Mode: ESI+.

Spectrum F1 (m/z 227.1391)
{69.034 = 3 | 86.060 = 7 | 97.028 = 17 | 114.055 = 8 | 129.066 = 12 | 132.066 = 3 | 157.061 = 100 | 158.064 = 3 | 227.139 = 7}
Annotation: C11H19N2O3+; most likely C11H18N2O3 as [M+H]+. No structure assigned. Class: Azolidines. Confidence 1.00. Retention time: 237 s.
Peak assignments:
- 227.139 C11H19N2O3+ precursor
- 157.061 C6H9N2O3+ loss of C5H10
- 129.066 C5H9N2O2+ loss of C6H10O
- 114.055 C5H8NO2+ loss of C6H11NO
- 97.028 C5H5O2+ loss of C6H14N2O
- 86.060 C4H8NO+ loss of C7H11NO2
Candidates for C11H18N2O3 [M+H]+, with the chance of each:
- pentobarbital, CCCC(C)C1(CC)C(=O)NC(=O)NC1=O (0.30)
- 5-ethyl-5-pentan-3-yl-1,3-diazinane-2,4,6-trione, CCC(CC)C1(CC)C(=O)NC(=O)NC1=O (0.07)
- Amobarbital, CCC1(CCC(C)C)C(=O)N=C(O)NC1=O (0.04)
- 5-ethyl-5-(2-methylbutan-2-yl)-1,3-diazinane-2,4,6-trione, CCC(C)(C)C1(CC)C(=O)NC(=O)NC1=O (0.03)
- not listed (0.56)

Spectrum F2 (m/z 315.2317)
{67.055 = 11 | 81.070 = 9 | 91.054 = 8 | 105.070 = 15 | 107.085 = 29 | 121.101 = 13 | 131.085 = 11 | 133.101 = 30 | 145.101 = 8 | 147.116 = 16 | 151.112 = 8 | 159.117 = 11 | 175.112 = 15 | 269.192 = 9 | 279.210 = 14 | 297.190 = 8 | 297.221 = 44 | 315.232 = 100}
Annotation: Ion formula C21H31O2+; adduct and structure open. Confidence 1.00. Retention time: 238 s.
Peak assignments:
- 315.232 C21H31O2+ precursor
- 297.221 C21H29O+ loss of H2O
- 279.210 C21H27+ loss of 2 H2O
- 175.112 C12H15O+ loss of C9H16O
- 159.117 C12H15+ loss of C9H16O2
- 151.112 C10H15O+ loss of C11H16O
- 147.116 C11H15+ loss of C10H16O2
- 145.101 C11H13+ loss of C10H18O2
- 133.101 C10H13+ loss of C11H18O2
- 131.085 C10H11+ loss of C11H20O2
- 121.101 C9H13+ loss of C12H18O2
- 107.085 C8H11+
- 105.070 C8H9+
- 91.054 C7H7+
- 81.070 C6H9+
- 67.055 C5H7+

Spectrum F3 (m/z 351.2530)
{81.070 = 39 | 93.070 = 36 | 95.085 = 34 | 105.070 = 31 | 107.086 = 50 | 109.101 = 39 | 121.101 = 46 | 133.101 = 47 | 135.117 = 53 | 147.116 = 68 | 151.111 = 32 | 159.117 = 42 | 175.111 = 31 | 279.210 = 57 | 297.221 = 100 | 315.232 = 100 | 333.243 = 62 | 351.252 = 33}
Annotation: C21H35O4+; most likely C21H34O4 as [M+H]+. No structure assigned. Confidence 0.95. Retention time: 238 s.
Peak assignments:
- 351.252 C21H35O4+ precursor
- 333.243 C21H33O3+ loss of H2O
- 315.232 C21H31O2+ loss of 2 H2O
- 297.221 C21H29O+ loss of 3 H2O
- 279.210 C21H27+ loss of H8O4
- 175.111 C12H15O+ loss of C9H20O3
- 159.117 C12H15+ loss of C9H20O4
- 151.111 C10H15O+
- 147.116 C11H15+
- 135.117 C10H15+
- 133.101 C10H13+
- 121.101 C9H13+
- 109.101 C8H13+
- 107.086 C8H11+
- 105.070 C8H9+
- 95.085 C7H11+
- 93.070 C7H9+
- 81.070 C6H9+
Candidates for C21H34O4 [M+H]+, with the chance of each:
- 3alpha,20alpha,21-Trihydroxy-5beta-pregnane-11-one, CC12CC(=O)C3C(CCC4CC(O)CCC43C)C1CCC2C(O)CO (0.30)
- Pregnanetriolone, CC(O)C1(O)CCC2C3CCC4CC(O)CCC4(C)C3C(=O)CC21C (0.07)
- not listed (0.63)

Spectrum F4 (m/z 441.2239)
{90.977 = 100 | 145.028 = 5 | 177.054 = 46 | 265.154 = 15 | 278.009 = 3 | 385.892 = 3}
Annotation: Not annotated. Retention time: 239 s.

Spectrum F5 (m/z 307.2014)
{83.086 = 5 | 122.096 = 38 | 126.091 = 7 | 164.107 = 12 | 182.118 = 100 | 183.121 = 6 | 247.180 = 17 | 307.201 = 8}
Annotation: Best ion formula, uncertain: C17H27N2O3+. Confidence 0.51. Retention time: 246 s.
Peak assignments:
- 307.201 C17H27N2O3+ precursor
- 247.180 C15H23N2O+ loss of C2H4O2
- 182.118 C10H16NO2+ loss of C7H11NO
- 164.107 C10H14NO+ loss of C7H13NO2
- 126.091 C7H12NO+ loss of C10H15NO2
- 122.096 C8H12N+ loss of C9H15NO3
- 83.086 C6H11+

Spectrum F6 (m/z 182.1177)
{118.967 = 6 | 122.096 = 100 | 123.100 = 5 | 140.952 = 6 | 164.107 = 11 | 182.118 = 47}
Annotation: Ion formula C10H16NO2+; adduct and structure open. Confidence 1.00. Retention time: 246 s.
Peak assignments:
- 182.118 C10H16NO2+ precursor
- 164.107 C10H14NO+ loss of H2O
- 122.096 C8H12N+ loss of C2H4O2

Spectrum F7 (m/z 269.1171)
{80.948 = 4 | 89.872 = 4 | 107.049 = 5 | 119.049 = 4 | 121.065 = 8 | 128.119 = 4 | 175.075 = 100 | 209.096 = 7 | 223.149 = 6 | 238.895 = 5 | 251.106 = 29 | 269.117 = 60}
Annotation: Ion formula C17H17O3+; adduct and structure open. Confidence 1.00. Retention time: 247 s.
Peak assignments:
- 269.117 C17H17O3+ precursor
- 251.106 C17H15O2+ loss of H2O
- 209.096 C15H13O+ loss of C2H4O2
- 175.075 C11H11O2+ loss of C6H6O
- 121.065 C8H9O+ loss of C9H8O2
- 119.049 C8H7O+ loss of C9H10O2
- 107.049 C7H7O+ loss of C10H10O2

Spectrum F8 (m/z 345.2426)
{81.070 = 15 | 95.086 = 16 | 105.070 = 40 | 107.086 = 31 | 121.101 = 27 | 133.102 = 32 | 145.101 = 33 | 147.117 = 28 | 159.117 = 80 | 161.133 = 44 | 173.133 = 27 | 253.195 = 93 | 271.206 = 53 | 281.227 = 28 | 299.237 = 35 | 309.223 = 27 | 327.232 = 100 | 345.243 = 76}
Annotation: Ion formula C22H33O3+; adduct and structure open. Confidence 1.00. Retention time: 248 s.
Peak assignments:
- 345.243 C22H33O3+ precursor
- 327.232 C22H31O2+ loss of H2O
- 299.237 C21H31O+ loss of CH2O2
- 281.227 C21H29+ loss of CH2O2 + H2O
- 271.206 C19H27O+ loss of C3H6O2
- 253.195 C19H25+ loss of C3H8O3
- 173.133 C13H17+ loss of C9H16O3
- 161.133 C12H17+ loss of C10H16O3
- 159.117 C12H15+ loss of C10H18O3
- 147.117 C11H15+ loss of C11H18O3
- 145.101 C11H13+
- 133.102 C10H13+
- 121.101 C9H13+
- 107.086 C8H11+
- 105.070 C8H9+
- 95.086 C7H11+
- 81.070 C6H9+
Candidates, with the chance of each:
- Dinorhyocholic acid, CC(C(=O)O)C1CCC2C3C(O)C(O)C4CC(O)CCC4(C)C3CCC12C as [M+H-2H2O]+ (0.17)
- CC1C(=O)OC2CC3C4CCC5CC6OC6CC5(C)C4CCC3(C)C21 as [M+H]+ (0.09)
- CC1C(=O)OC2CC3C4CCC5CC(O)C(O)CC5(C)C4CCC3(C)C21 as [M+H-H2O]+ (0.07)
- CC(C(=O)O)C1CCC2C3CC(=O)C45CC4CCC5(C)C3CCC12C as [M+H]+ (0.04)
- CC1C(=O)OC2CC3C4CCC5CC(=O)CCC5(C)C4CCC3(C)C21 as [M+H]+ (0.04)
- not listed (0.59)

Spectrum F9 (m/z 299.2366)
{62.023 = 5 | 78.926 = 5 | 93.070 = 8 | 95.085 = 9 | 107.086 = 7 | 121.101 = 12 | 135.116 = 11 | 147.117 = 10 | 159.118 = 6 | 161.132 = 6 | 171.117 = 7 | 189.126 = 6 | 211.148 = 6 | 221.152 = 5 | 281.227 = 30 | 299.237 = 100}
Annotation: Ion formula C21H31O+; adduct and structure open. Confidence 1.00. Retention time: 249 s.
Peak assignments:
- 299.237 C21H31O+ precursor
- 281.227 C21H29+ loss of H2O
- 211.148 C16H19+ loss of C5H12O
- 171.117 C13H15+ loss of C8H16O
- 161.132 C12H17+ loss of C9H14O
- 159.118 C12H15+ loss of C9H16O
- 147.117 C11H15+ loss of C10H16O
- 135.116 C10H15+ loss of C11H16O
- 121.101 C9H13+ loss of C12H18O
- 107.086 C8H11+ loss of C13H20O
- 95.085 C7H11+
- 93.070 C7H9+

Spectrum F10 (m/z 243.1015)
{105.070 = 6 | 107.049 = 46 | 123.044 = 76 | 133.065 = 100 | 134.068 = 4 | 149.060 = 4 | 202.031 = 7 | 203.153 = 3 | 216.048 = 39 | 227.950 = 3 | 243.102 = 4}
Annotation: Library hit: Equol; C15H14O3; [M+H]+; Oc1ccc(C2COc3cc(O)ccc3C2)cc1. Retention time: 251 s.
Peak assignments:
- 243.102 C15H15O3+ precursor
- 149.060 C9H9O2+ (piece *C1COc2cc(O)ccc2C1)
- 133.065 C9H9O+ loss of C6H6O2
- 123.044 C7H7O2+ loss of C8H8O
- 107.049 C7H7O+ hydroxybenzyl
- 105.070 C8H9+ loss of C7H6O3

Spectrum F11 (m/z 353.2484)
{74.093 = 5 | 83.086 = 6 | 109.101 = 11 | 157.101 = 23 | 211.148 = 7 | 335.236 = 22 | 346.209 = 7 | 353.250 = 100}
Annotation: Best ion formula, uncertain: C24H33O2+. Confidence 0.71. Retention time: 253 s.
Peak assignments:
- 353.250 C24H33O2+ precursor
- 335.236 C24H31O+ loss of H2O
- 211.148 C16H19+ loss of C8H14O2
- 157.101 C12H13+ loss of C12H20O2
- 109.101 C8H13+
- 83.086 C6H11+

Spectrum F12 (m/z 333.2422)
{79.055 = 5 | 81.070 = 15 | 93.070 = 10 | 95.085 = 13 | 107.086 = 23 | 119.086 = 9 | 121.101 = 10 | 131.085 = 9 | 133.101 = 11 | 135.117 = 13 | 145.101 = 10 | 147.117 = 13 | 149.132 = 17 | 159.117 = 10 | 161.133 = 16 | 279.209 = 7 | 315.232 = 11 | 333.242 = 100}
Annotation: C21H33O3+; most likely C21H32O3 as [M+H]+. No structure assigned. Confidence 0.92. Retention time: 254 s.
Peak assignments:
- 333.242 C21H33O3+ precursor
- 315.232 C21H31O2+ loss of H2O
- 161.133 C12H17+ loss of C9H16O3
- 159.117 C12H15+ loss of C9H18O3
- 149.132 C11H17+ loss of C10H16O3
- 147.117 C11H15+ loss of C10H18O3
- 145.101 C11H13+ loss of C10H20O3
- 135.117 C10H15+ loss of C11H18O3
- 133.101 C10H13+
- 131.085 C10H11+
- 121.101 C9H13+
- 119.086 C9H11+
- 107.086 C8H11+
- 95.085 C7H11+
- 93.070 C7H9+
- 81.070 C6H9+
- 79.055 C6H7+
Candidates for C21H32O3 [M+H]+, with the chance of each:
- CC12CCC3C(CCC4CC(O)CCC43C)C1CC=C2C(=O)CO (in silico) (0.10)
- Alfaxalone, CC(=O)C1CCC2C3CCC4CC(O)CCC4(C)C3C(=O)CC12C (0.07)
- CC(=O)C1=CC(O)C2C3CCC4CC(O)CCC4(C)C3CCC12C (0.06)
- CC(=O)C1CC2C3CCC4CC(O)CCC4(C)C3CCC2(C)C1=O (0.04)
- CC(=O)C12OC1CC1C3CCC4CC(O)CCC4(C)C3CCC12C (0.03)
- not listed (0.70)

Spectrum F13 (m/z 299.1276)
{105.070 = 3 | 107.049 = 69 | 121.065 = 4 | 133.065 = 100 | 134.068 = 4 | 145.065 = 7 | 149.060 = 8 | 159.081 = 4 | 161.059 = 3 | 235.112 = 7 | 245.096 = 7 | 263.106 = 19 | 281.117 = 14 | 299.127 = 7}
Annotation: Neutral formula C18H18O4 ([M+H]+); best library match Enterolactone, SMILES O=C1OCC(Cc2cccc(O)c2)C1Cc1cccc(O)c1. Retention time: 255 s.
Peak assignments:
- 299.127 C18H19O4+ precursor
- 281.117 C18H17O3+ loss of H2O
- 263.106 C18H15O2+ loss of 2 H2O
- 245.096 C18H13O+ loss of 3 H2O
- 235.112 C17H15O+ loss of CH2O2 + H2O
- 161.059 C10H9O2+ loss of C8H10O2
- 159.081 C11H11O+ loss of C7H8O3
- 149.060 C9H9O2+ loss of C9H10O2
- 145.065 C10H9O+ loss of C8H10O3
- 133.065 C9H9O+ loss of C9H10O3
- 121.065 C8H9O+ loss of C10H10O3
- 107.049 C7H7O+ (piece *Cc1cccc(O)c1)
- 105.070 C8H9+ loss of C10H10O4

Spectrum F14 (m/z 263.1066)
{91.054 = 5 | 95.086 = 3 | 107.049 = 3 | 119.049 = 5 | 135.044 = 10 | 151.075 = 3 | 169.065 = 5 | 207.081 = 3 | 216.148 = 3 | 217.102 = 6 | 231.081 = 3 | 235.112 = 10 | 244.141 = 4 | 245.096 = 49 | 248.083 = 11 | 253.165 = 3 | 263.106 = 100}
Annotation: Ion formula C18H15O2+; adduct and structure open. Confidence 1.00. Retention time: 256 s.
Peak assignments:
- 263.106 C18H15O2+ precursor
- 248.083 C17H12O2+•
- 245.096 C18H13O+ loss of H2O
- 235.112 C17H15O+ loss of CO
- 231.081 C17H11O+ loss of CH4O
- 217.102 C17H13+ loss of CH2O2
- 207.081 C15H11O+ loss of C3H4O
- 169.065 C12H9O+ loss of C6H6O
- 135.044 C8H7O2+ loss of C10H8
- 119.049 C8H7O+ loss of C10H8O
- 107.049 C7H7O+ loss of C11H8O
- 91.054 C7H7+ loss of C11H8O2

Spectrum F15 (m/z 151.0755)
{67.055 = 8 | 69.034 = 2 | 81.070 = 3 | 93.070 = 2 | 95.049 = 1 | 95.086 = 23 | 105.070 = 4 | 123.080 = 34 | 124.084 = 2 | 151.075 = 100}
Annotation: C9H11O2+; most likely C9H10O2 as [M+H]+. No structure assigned. Confidence 0.72. Retention time: 256 s.
Peak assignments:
- 151.075 C9H11O2+ precursor
- 123.080 C8H11O+ loss of CO
- 105.070 C8H9+ loss of CH2O2
- 95.086 C7H11+ loss of C2O2
- 95.049 C6H7O+ loss of C3H4O
- 93.070 C7H9+ loss of C2H2O2
- 81.070 C6H9+ loss of C3H2O2
- 69.034 C4H5O+ loss of C5H6O
- 67.055 C5H7+ loss of C4H4O2
Candidates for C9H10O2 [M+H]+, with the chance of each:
- 2-Ethyl-4-(2-furanyl)-2-propenal, CCC(C=O)=Cc1ccco1 (0.12)
- 2-methyl-3-(3-methylfuran-2-yl)prop-2-enal, CC(C=O)=Cc1occc1C (0.06)
- not listed (0.82)

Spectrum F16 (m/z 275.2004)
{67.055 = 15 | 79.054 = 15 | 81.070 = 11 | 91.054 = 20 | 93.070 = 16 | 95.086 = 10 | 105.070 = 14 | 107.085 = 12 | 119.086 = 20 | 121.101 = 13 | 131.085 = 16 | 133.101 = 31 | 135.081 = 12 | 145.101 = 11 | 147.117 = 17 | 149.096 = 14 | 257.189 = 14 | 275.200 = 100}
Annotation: Ion formula C18H27O2+; adduct and structure open. Confidence 1.00. Retention time: 256 s.
Peak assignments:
- 275.200 C18H27O2+ precursor
- 257.189 C18H25O+ loss of H2O
- 149.096 C10H13O+ loss of C8H14O
- 147.117 C11H15+ loss of C7H12O2
- 145.101 C11H13+ loss of C7H14O2
- 135.081 C9H11O+ loss of C9H16O
- 133.101 C10H13+ loss of C8H14O2
- 131.085 C10H11+ loss of C8H16O2
- 121.101 C9H13+ loss of C9H14O2
- 119.086 C9H11+ loss of C9H16O2
- 107.085 C8H11+ loss of C10H16O2
- 105.070 C8H9+ loss of C10H18O2
- 95.086 C7H11+ loss of C11H16O2
- 93.070 C7H9+ loss of C11H18O2
- 91.054 C7H7+ loss of C11H20O2
- 81.070 C6H9+ loss of C12H18O2
- 79.054 C6H7+ loss of C12H20O2
- 67.055 C5H7+

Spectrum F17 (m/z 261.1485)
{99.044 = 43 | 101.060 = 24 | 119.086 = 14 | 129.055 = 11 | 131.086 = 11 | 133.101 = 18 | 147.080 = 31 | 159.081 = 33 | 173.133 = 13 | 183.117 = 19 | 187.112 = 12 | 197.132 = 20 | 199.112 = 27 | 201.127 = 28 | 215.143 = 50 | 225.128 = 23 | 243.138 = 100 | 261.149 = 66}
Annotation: Ion formula C16H21O3+; adduct and structure open. Confidence 1.00. Retention time: 256 s.
Peak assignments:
- 261.149 C16H21O3+ precursor
- 243.138 C16H19O2+ loss of H2O
- 225.128 C16H17O+ loss of 2 H2O
- 215.143 C15H19O+ loss of CH2O2
- 201.127 C14H17O+ loss of C2H4O2
- 199.112 C14H15O+ loss of C2H6O2
- 197.132 C15H17+ loss of CH2O2 + H2O
- 187.112 C13H15O+ loss of C3H6O2
- 183.117 C14H15+ loss of C2H6O3
- 173.133 C13H17+ loss of C3H4O3
- 159.081 C11H11O+ loss of C5H10O2
- 147.080 C10H11O+ loss of C6H10O2
- 133.101 C10H13+ loss of C6H8O3
- 131.086 C10H11+ loss of C6H10O3
- 129.055 C6H9O3+ loss of C10H12
- 119.086 C9H11+ loss of C7H10O3
- 101.060 C5H9O2+ loss of C11H12O
- 99.044 C5H7O2+ loss of C11H14O

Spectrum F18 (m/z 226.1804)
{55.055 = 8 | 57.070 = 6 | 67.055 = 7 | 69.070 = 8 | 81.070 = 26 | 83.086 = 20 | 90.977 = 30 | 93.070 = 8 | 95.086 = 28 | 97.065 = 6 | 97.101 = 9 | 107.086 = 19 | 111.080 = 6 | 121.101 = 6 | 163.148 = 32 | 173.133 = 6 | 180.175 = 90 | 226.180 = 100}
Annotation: Ion formula C13H24NO2+; adduct and structure open. Confidence 1.00. Retention time: 259 s.
Peak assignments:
- 226.180 C13H24NO2+ precursor
- 180.175 C12H22N+ loss of CH2O2
- 173.133 C13H17+ loss of 2 H2O + NH3
- 163.148 C12H19+ loss of CH5NO2
- 121.101 C9H13+ loss of C4H11NO2
- 111.080 C7H11O+ loss of C6H13NO
- 107.086 C8H11+ loss of C5H13NO2
- 97.101 C7H13+ loss of C6H11NO2
- 97.065 C6H9O+ loss of C7H15NO
- 95.086 C7H11+ loss of C6H13NO2
- 93.070 C7H9+ loss of C6H15NO2
- 83.086 C6H11+ loss of C7H13NO2
- 81.070 C6H9+ loss of C7H15NO2
- 69.070 C5H9+ loss of C8H15NO2
- 67.055 C5H7+ loss of C8H17NO2
- 57.070 C4H9+ loss of C9H15NO2
- 55.055 C4H7+ loss of C9H17NO2

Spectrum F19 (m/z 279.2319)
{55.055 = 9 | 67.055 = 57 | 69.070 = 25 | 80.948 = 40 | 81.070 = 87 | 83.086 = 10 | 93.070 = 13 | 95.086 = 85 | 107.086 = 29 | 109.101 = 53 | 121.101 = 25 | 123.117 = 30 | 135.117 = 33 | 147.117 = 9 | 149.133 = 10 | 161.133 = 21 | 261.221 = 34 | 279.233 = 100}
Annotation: Ion formula C18H31O2+; adduct and structure open. Class: Fatty Acyls. Confidence 1.00. Retention time: 260 s.
Peak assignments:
- 279.233 C18H31O2+ precursor
- 261.221 C18H29O+ loss of H2O
- 161.133 C12H17+ loss of C6H14O2
- 149.133 C11H17+ loss of C7H14O2
- 147.117 C11H15+ loss of C7H16O2
- 135.117 C10H15+ loss of C8H16O2
- 123.117 C9H15+ loss of C9H16O2
- 121.101 C9H13+ loss of C9H18O2
- 109.101 C8H13+ loss of C10H18O2
- 107.086 C8H11+ loss of C10H20O2
- 95.086 C7H11+ loss of C11H20O2
- 93.070 C7H9+ loss of C11H22O2
- 83.086 C6H11+ loss of C12H20O2
- 81.070 C6H9+ loss of C12H22O2
- 69.070 C5H9+
- 67.055 C5H7+
- 55.055 C4H7+

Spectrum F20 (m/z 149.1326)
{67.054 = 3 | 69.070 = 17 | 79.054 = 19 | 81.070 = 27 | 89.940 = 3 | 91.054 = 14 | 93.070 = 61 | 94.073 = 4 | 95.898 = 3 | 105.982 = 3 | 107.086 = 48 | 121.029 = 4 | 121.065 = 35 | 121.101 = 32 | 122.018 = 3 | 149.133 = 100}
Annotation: Ion formula C11H17+; adduct and structure open. Confidence 1.00. Retention time: 265 s.
Peak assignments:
- 149.133 C11H17+ precursor
- 121.101 C9H13+ loss of C2H4
- 107.086 C8H11+ loss of C3H6
- 93.070 C7H9+ loss of C4H8
- 91.054 C7H7+ loss of C4H10
- 81.070 C6H9+ loss of C5H8
- 79.054 C6H7+ loss of C5H10
- 69.070 C5H9+ loss of C6H8
- 67.054 C5H7+ loss of C6H10

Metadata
Organism or sample type: Rattus norvegicus
Instrument: Q Exactive
Study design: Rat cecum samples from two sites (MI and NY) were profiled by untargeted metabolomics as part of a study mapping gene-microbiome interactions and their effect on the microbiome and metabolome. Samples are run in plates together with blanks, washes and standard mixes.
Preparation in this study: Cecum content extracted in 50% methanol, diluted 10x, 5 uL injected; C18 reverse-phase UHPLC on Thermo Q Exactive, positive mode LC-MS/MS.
Sample metadata: material: cecum; extract: 50% MeOH; setting: site NY; method: C18 reverse phase, positive mode, Q Exactive
Title: CMI - SEED - Cecum Metabolomics
Accession: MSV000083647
